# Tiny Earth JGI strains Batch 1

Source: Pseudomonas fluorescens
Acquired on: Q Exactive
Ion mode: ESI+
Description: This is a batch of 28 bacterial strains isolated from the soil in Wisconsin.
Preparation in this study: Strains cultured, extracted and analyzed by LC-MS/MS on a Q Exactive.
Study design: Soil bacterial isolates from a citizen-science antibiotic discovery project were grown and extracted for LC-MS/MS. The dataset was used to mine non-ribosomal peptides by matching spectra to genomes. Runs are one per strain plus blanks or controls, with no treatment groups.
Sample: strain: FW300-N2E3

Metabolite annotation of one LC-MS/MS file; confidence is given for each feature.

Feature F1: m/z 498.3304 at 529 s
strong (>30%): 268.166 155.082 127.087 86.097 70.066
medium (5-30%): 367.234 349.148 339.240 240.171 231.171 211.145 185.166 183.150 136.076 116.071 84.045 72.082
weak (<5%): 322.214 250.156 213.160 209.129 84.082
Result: Likely formula C24H43N5O6 ([M+H]+, ion C24H44N5O6+). Likely class: Polypeptides. (p = 0.98).
Fragment ions: 367.234 C18H31N4O4+; 339.240 C17H31N4O3+; 322.214 C17H28N3O3+; 268.166 C13H22N3O3+; 250.156 C13H20N3O2+; 240.171 C12H22N3O2+; 231.171 C11H23N2O3+; 213.160 C11H21N2O2+; 211.145 C11H19N2O2+; 185.166 C10H21N2O+; 183.150 C10H19N2O+; 155.082 C7H11N2O2+; 136.076 C8H10NO+; 127.087 C6H11N2O+; 116.071 C5H10NO2+; 86.097 C5H12N+; 84.045 C4H6NO+; 72.082 C4H10N+; 70.066 C4H8N+

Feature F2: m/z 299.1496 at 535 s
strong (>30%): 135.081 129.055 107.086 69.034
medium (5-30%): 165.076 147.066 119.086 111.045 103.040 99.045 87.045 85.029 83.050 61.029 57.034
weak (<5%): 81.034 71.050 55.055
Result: Likely formula C15H22O6 ([M+H]+, ion C15H23O6+). (p = 0.98).
Chance of each structure for C15H22O6 [M+H]+: Cc1ccc(C2OCC(O)C(C(O)C(O)CO)O2)cc1C: 14%; Cc1ccc(C2OC(CO)C(O)C(C(O)CO)O2)cc1C: 11%; Cc1ccc(C2OCC(O)C(C(O)C(O)CO)O2)c(C)c1: 5%; none of these: 70%
Fragment ions: 165.076 C6H13O5+; 147.066 C6H11O4+; 135.081 C9H11O+; 129.055 C6H9O3+; 119.086 C9H11+; 111.045 C6H7O2+; 107.086 C8H11+; 103.040 C4H7O3+; 99.045 C5H7O2+; 87.045 C4H7O2+; 85.029 C4H5O2+; 83.050 C5H7O+; 71.050 C4H7O+; 69.034 C4H5O+; 61.029 C2H5O2+; 57.034 C3H5O+; 55.055 C4H7+

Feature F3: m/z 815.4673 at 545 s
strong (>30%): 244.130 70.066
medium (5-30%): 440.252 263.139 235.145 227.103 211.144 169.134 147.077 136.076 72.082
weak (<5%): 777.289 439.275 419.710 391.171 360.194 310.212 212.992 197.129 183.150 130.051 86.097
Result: Likely formula C40H62N8O10 ([M+H]+, ion C40H63N8O10+). (p = 0.92).
Fragment ions: 440.252 C20H34N5O6+; 263.139 C14H19N2O3+; 244.130 C10H18N3O4+; 235.145 C13H19N2O2+; 227.103 C10H15N2O4+; 211.144 C11H19N2O2+; 169.134 C9H17N2O+; 147.077 C5H11N2O3+; 136.076 C8H10NO+; 72.082 C4H10N+; 70.066 C4H8N+

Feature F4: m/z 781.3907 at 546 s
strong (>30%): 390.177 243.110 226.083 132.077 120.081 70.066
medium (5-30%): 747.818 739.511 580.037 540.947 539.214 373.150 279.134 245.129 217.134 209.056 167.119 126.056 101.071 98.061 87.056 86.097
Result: Likely formula C38H52N8O10 ([M+H]+, ion C38H53N8O10+). Likely class: Polypeptides. (p = 0.97).
Fragment ions: 390.177 C17H28NO9+; 373.150 C17H25O9+; 279.134 C12H17N5O3+•; 245.129 C14H17N2O2+; 243.110 C9H15N4O4+; 226.083 C9H12N3O4+; 217.134 C13H17N2O+; 209.056 C9H9N2O4+; 167.119 C9H15N2O+; 132.077 C4H10N3O2+; 126.056 C6H8NO2+; 120.081 C8H10N+; 101.071 C4H9N2O+; 98.061 C5H8NO+; 87.056 C3H7N2O+; 86.097 C5H12N+; 70.066 C4H8N+

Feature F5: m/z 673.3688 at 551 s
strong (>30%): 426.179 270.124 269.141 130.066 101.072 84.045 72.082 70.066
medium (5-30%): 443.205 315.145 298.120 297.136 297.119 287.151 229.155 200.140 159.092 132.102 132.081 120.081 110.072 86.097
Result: Likely formula C32H48N8O8 ([M+H]+, ion C32H49N8O8+). Likely class: Polypeptides. (p = 0.92).
Fragment ions: 443.205 C21H27N6O5+; 426.179 C21H24N5O5+; 298.120 C16H16N3O3+; 297.136 C16H17N4O2+; 297.119 C10H15N7O4+•; 270.124 C15H16N3O2+; 269.141 C15H17N4O+; 229.155 C11H21N2O3+; 200.140 C9H18N3O2+; 159.092 C10H11N2+; 132.102 C6H14NO2+; 132.081 C9H10N+; 130.066 C9H8N+; 120.081 C8H10N+; 110.072 C5H8N3+; 101.072 C4H9N2O+; 86.097 C5H12N+; 84.045 C4H6NO+; 72.082 C4H10N+; 70.066 C4H8N+

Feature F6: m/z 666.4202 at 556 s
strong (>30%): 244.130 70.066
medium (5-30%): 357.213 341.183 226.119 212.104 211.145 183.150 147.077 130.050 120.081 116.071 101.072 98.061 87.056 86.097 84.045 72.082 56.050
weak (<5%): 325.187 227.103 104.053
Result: Likely formula C32H55N7O8 ([M+H]+, ion C32H56N7O8+). (p = 0.98).
Fragment ions: 341.183 C15H25N4O5+; 325.187 C14H29O8+; 244.130 C10H18N3O4+; 226.119 C10H16N3O3+; 212.104 C9H14N3O3+; 211.145 C11H19N2O2+; 183.150 C10H19N2O+; 147.077 C5H11N2O3+; 130.050 C5H8NO3+; 120.081 C8H10N+; 116.071 C5H10NO2+; 101.072 C4H9N2O+; 98.061 C5H8NO+; 87.056 C3H7N2O+; 86.097 C5H12N+; 84.045 C4H6NO+; 72.082 C4H10N+; 70.066 C4H8N+; 56.050 C3H6N+

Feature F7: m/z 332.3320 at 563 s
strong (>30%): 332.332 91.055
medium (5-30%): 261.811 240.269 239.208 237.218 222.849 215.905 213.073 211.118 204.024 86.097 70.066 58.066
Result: The ion is C23H42N+. Likely class: Benzene and substituted derivatives. (p = 1.00).
Fragment ions: 332.332 precursor; 240.269 C16H34N+ (C7H8 lost); 91.055 C7H7+; 86.097 C5H12N+; 70.066 C4H8N+; 58.066 C3H8N+

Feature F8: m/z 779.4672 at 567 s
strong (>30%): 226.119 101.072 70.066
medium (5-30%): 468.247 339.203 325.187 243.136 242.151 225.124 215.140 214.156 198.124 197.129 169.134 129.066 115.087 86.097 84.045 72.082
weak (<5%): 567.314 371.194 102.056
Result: Likely formula C37H62N8O10 ([M+H]+, ion C37H63N8O10+). Likely class: Carboxylic acids and derivatives. (p = 0.91).
Fragment ions: 567.314 C26H43N6O8+; 468.247 C21H34N5O7+; 325.187 C14H29O8+; 242.151 C11H20N3O3+; 226.119 C10H16N3O3+; 225.124 C11H17N2O3+; 215.140 C10H19N2O3+; 214.156 C10H20N3O2+; 198.124 C9H16N3O2+; 197.129 C10H17N2O2+; 169.134 C9H17N2O+; 129.066 C5H9N2O2+; 115.087 C5H11N2O+; 102.056 C4H8NO2+; 101.072 C4H9N2O+; 86.097 C5H12N+; 84.045 C4H6NO+; 72.082 C4H10N+; 70.066 C4H8N+

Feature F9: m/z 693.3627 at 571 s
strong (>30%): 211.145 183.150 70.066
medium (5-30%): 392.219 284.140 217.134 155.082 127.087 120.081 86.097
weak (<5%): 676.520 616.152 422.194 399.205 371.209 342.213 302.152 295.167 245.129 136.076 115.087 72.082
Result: Likely formula C36H48N6O8 ([M+H]+, ion C36H49N6O8+). Likely class: Polypeptides. (p = 0.92).
Fragment ions: 392.219 C20H30N3O5+; 284.140 C16H18N3O2+; 217.134 C13H17N2O+; 211.145 C11H19N2O2+; 183.150 C10H19N2O+; 155.082 C7H11N2O2+; 127.087 C6H11N2O+; 120.081 C8H10N+; 86.097 C5H12N+; 70.066 C4H8N+

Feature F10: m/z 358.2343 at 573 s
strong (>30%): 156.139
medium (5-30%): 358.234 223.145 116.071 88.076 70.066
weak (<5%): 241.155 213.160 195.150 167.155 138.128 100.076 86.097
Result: The ion is C17H32N3O5+. (p = 0.94).
Fragment ions: 358.234 precursor; 241.155 C12H21N2O3+; 223.145 C12H19N2O2+; 156.139 C9H18NO+; 116.071 C5H10NO2+; 88.076 C4H10NO+; 70.066 C4H8N+

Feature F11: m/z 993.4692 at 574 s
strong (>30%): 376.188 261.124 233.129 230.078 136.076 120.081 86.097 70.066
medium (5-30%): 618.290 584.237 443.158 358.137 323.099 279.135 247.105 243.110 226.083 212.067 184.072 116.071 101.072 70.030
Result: Likely formula C47H64N10O14 ([M+H]+, ion C47H65N10O14+). Likely class: Polypeptides. (p = 0.94).
Fragment ions: 376.188 C19H26N3O5+; 323.099 C12H19O10+; 279.135 C14H19N2O4+; 261.124 C14H17N2O3+; 247.105 C8H15N4O5+; 243.110 C9H15N4O4+; 233.129 C13H17N2O2+; 230.078 C8H12N3O5+; 226.083 C9H12N3O4+; 212.067 C8H10N3O4+; 184.072 C7H10N3O3+; 136.076 C8H10NO+; 120.081 C8H10N+; 116.071 C5H10NO2+; 101.072 C4H9N2O+; 86.097 C5H12N+; 70.066 C4H8N+; 70.030 C3H4NO+

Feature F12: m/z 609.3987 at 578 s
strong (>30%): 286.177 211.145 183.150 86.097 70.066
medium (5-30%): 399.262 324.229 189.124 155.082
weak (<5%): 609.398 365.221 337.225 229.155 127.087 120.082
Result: Likely formula C30H52N6O7 ([M+H]+, ion C30H53N6O7+). Likely class: Polypeptides. (p = 0.96).
Fragment ions: 609.398 precursor; 399.262 C19H35N4O5+; 337.225 C17H29N4O3+; 324.229 C17H30N3O3+; 286.177 C13H24N3O4+; 211.145 C11H19N2O2+; 189.124 C8H17N2O3+; 183.150 C10H19N2O+; 155.082 C7H11N2O2+; 86.097 C5H12N+; 70.066 C4H8N+

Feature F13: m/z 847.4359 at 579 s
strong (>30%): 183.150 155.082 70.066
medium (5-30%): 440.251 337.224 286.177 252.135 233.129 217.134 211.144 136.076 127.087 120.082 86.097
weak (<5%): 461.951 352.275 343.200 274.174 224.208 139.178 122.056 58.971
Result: Likely formula C43H58N8O10 ([M+H]+, ion C43H59N8O10+). Likely class: Polypeptides. (p = 0.94).
Fragment ions: 352.275 C23H34N3+; 286.177 C13H24N3O4+; 252.135 C12H18N3O3+; 233.129 C13H17N2O2+; 217.134 C13H17N2O+; 183.150 C10H19N2O+; 155.082 C7H11N2O2+; 136.076 C8H10NO+; 127.087 C6H11N2O+; 120.082 C8H10N+; 86.097 C5H12N+; 70.066 C4H8N+

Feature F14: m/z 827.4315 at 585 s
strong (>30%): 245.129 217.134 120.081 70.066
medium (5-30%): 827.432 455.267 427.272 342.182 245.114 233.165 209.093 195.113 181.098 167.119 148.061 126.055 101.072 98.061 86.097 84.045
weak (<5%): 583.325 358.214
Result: Likely formula C40H58N8O11 ([M+H]+, ion C40H59N8O11+). (p = 0.91).
Fragment ions: 827.432 precursor; 427.272 C24H35N4O3+; 342.182 C19H24N3O3+; 245.129 C14H17N2O2+; 245.114 C10H17N2O5+; 233.165 C14H21N2O+; 217.134 C13H17N2O+; 209.093 C10H13N2O3+; 195.113 C10H15N2O2+; 181.098 C9H13N2O2+; 167.119 C9H15N2O+; 148.061 C5H10NO4+; 126.055 C6H8NO2+; 120.081 C8H10N+; 101.072 C4H9N2O+; 98.061 C5H8NO+; 86.097 C5H12N+; 84.045 C4H6NO+; 70.066 C4H8N+

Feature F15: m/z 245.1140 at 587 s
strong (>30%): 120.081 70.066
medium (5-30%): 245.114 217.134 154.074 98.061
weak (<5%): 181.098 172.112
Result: Likely formula C10H16N2O5 ([M+H]+, ion C10H17N2O5+). Likely class: Carboxylic acids and derivatives. (p = 0.94).
Chance of each structure for C10H16N2O5 [M+H]+: Prolylglutamic acid, O=C(O)CCC(NC(=O)C1CCCN1)C(=O)O: 52%; none of these: 48%
Fragment ions: 245.114 precursor; 181.098 C9H13N2O2+ (CH2O2 + H2O lost); 120.081 C8H10N+; 98.061 C5H8NO+; 70.066 C4H8N+

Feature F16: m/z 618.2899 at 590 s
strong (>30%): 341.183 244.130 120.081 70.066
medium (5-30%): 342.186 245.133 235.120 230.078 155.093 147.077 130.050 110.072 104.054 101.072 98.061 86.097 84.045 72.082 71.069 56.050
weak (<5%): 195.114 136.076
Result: Likely formula C28H39N7O9 ([M+H]+, ion C28H40N7O9+). Likely class: Polypeptides. (p = 0.99).
Fragment ions: 244.130 C10H18N3O4+; 235.120 C11H15N4O2+; 230.078 C8H12N3O5+; 195.114 C10H15N2O2+; 155.093 C6H11N4O+; 147.077 C5H11N2O3+; 136.076 C8H10NO+; 130.050 C5H8NO3+; 120.081 C8H10N+; 110.072 C5H8N3+; 101.072 C4H9N2O+; 98.061 C5H8NO+; 86.097 C5H12N+; 84.045 C4H6NO+; 72.082 C4H10N+; 70.066 C4H8N+; 56.050 C3H6N+

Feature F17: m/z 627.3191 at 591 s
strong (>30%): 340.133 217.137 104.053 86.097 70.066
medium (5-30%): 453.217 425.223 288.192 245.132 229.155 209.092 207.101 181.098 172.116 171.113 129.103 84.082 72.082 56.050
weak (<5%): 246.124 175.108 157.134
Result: Likely formula C28H46N6O8S ([M+H]+, ion C28H47N6O8S+). Likely class: Polypeptides. (p = 0.98).
Chance of each structure for C28H46N6O8S [M+H]+: CCC(C)C(NC(=O)C(CCSC)NC(=O)C1CCCN1C(=O)C1CCC(=O)N1)C(=O)NCC(=O)NC(C(=O)O)C(C)C (in silico): 18%; none of these: 82%
Fragment ions: 246.124 C13H16N3O2+; 229.155 C11H21N2O3+; 217.137 C10H21N2OS+; 209.092 C10H13N2O3+; 181.098 C9H13N2O2+; 175.108 C7H15N2O3+; 172.116 C9H18NS+; 171.113 C8H15N2O2+; 157.134 C8H17N2O+; 129.103 C6H13N2O+; 104.053 C4H10NS+; 86.097 C5H12N+; 84.082 C5H10N+; 72.082 C4H10N+; 70.066 C4H8N+; 56.050 C3H6N+

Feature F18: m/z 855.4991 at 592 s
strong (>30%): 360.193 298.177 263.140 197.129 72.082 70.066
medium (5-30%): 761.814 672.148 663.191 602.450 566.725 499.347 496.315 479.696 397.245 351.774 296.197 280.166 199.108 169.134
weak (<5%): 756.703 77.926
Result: Likely formula C43H66N8O10 ([M+H]+, ion C43H67N8O10+). Likely class: Polypeptides. (p = 0.90).
Chance of each structure for C43H66N8O10 [M+H]+: CC(C)C(NC(=O)C(NC(=O)C1CCCN1C(=O)C(N)C(C)O)C(C)C)C(=O)NC(C(=O)N1CCCC1C(=O)N1CCCC1C(=O)NC(Cc1ccccc1)C(=O)O)C(C)C: 51%; none of these: 49%
Fragment ions: 499.347 C20H47N6O8+; 360.193 C19H26N3O4+; 298.177 C14H24N3O4+; 296.197 C13H24N6O2+•; 280.166 C14H22N3O3+; 263.140 C14H19N2O3+; 199.108 C9H15N2O3+; 197.129 C10H17N2O2+; 169.134 C9H17N2O+; 72.082 C4H10N+; 70.066 C4H8N+

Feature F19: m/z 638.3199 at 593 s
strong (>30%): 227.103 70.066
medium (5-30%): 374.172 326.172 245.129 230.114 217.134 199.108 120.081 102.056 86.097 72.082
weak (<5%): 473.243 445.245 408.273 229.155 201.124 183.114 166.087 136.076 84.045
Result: Likely formula C33H43N5O8 ([M+H]+, ion C33H44N5O8+). (p = 0.99).
Chance of each structure for C33H43N5O8 [M+H]+: CC(C)C(NC(=O)C(CCC(=O)O)NC(=O)C1CCCN1C(=O)C(N)Cc1ccccc1)C(=O)NC(Cc1ccccc1)C(=O)O (in silico): 19%; none of these: 81%
Fragment ions: 374.172 C19H24N3O5+; 326.172 C15H24N3O5+; 245.129 C14H17N2O2+; 230.114 C9H16N3O4+; 227.103 C10H15N2O4+; 217.134 C13H17N2O+; 201.124 C9H17N2O3+; 199.108 C9H15N2O3+; 166.087 C9H12NO2+; 136.076 C8H10NO+; 120.081 C8H10N+; 102.056 C4H8NO2+; 86.097 C5H12N+; 72.082 C4H10N+; 70.066 C4H8N+

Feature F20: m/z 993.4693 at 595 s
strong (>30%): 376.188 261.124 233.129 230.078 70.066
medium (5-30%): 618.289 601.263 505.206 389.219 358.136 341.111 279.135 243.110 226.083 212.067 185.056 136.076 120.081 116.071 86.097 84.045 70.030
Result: Likely formula C47H64N10O14 ([M+H]+, ion C47H65N10O14+). Likely class: Polypeptides. (p = 0.95).
Fragment ions: 389.219 C19H33O8+; 376.188 C19H26N3O5+; 341.111 C13H17N4O7+; 279.135 C14H19N2O4+; 261.124 C14H17N2O3+; 243.110 C9H15N4O4+; 233.129 C13H17N2O2+; 230.078 C8H12N3O5+; 226.083 C9H12N3O4+; 212.067 C8H10N3O4+; 185.056 C7H9N2O4+; 136.076 C8H10NO+; 120.081 C8H10N+; 116.071 C5H10NO2+; 86.097 C5H12N+; 84.045 C4H6NO+; 70.066 C4H8N+; 70.030 C3H4NO+

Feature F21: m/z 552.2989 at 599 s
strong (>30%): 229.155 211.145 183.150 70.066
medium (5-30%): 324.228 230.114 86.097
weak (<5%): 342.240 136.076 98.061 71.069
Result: Unknown.

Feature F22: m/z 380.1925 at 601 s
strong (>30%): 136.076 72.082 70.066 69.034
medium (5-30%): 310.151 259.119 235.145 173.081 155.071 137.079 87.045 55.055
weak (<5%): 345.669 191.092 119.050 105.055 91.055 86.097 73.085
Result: The ion is C16H30NO9+. (p = 0.95).
Fragment ions: 310.151 C12H24NO8+ (C4H6O lost); 259.119 C12H19O6+; 191.092 C8H15O5+; 173.081 C8H13O4+; 155.071 C8H11O3+; 105.055 C4H9O3+; 91.055 C7H7+; 87.045 C4H7O2+; 69.034 C4H5O+; 55.055 C4H7+

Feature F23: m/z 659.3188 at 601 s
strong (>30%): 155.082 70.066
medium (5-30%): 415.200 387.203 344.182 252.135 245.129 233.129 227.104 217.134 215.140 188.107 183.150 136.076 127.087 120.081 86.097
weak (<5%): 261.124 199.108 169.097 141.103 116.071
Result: Likely formula C35H42N6O7 ([M+H]+, ion C35H43N6O7+). Likely class: Carboxylic acids and derivatives. (p = 0.99).
Chance of each structure for C35H42N6O7 [M+H]+: O=C1NC(Cc2ccc(O)cc2)C(=O)N2CCCC2C(=O)NC(Cc2ccccc2)C(=O)N2CCCC2C(=O)NCC(=O)N2CCCC12 (in silico): 8%; O=C1NC(Cc2ccccc2)C(=O)N2CCCC2C(=O)NC(Cc2ccc(O)cc2)C(=O)N2CCCC2C(=O)NCC(=O)N2CCCC12 (in silico): 3%; none of these: 89%
Fragment ions: 415.200 C21H27N4O5+; 387.203 C20H27N4O4+; 344.182 C15H26N3O6+; 252.135 C12H18N3O3+; 245.129 C14H17N2O2+; 233.129 C13H17N2O2+; 227.104 C10H15N2O4+; 217.134 C13H17N2O+; 215.140 C10H19N2O3+; 188.107 C12H14NO+; 183.150 C10H19N2O+; 155.082 C7H11N2O2+; 136.076 C8H10NO+; 127.087 C6H11N2O+; 120.081 C8H10N+; 86.097 C5H12N+; 70.066 C4H8N+

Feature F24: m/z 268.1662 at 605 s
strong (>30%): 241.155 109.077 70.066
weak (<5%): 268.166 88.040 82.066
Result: Likely formula C13H21N3O3 ([M+H]+, ion C13H22N3O3+). Likely class: Carboxylic acids and derivatives. (p = 0.99).
Chance of each structure for C13H21N3O3 [M+H]+: CC(C)CC(NC(=O)C1CCCN1CC#N)C(=O)O (in silico): 13%; none of these: 87%
Fragment ions: 268.166 precursor; 241.155 C12H21N2O3+ (HCN lost); 109.077 C6H9N2+; 82.066 C5H8N+; 70.066 C4H8N+

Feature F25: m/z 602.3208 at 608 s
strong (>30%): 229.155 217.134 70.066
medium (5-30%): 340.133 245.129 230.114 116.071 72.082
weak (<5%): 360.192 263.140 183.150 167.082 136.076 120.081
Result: Likely formula C30H43N5O8 ([M+H]+, ion C30H44N5O8+). (p = 0.98).
Fragment ions: 360.192 C19H26N3O4+; 245.129 C14H17N2O2+; 230.114 C9H16N3O4+; 229.155 C11H21N2O3+; 217.134 C13H17N2O+; 167.082 C8H11N2O2+; 116.071 C5H10NO2+; 72.082 C4H10N+; 70.066 C4H8N+
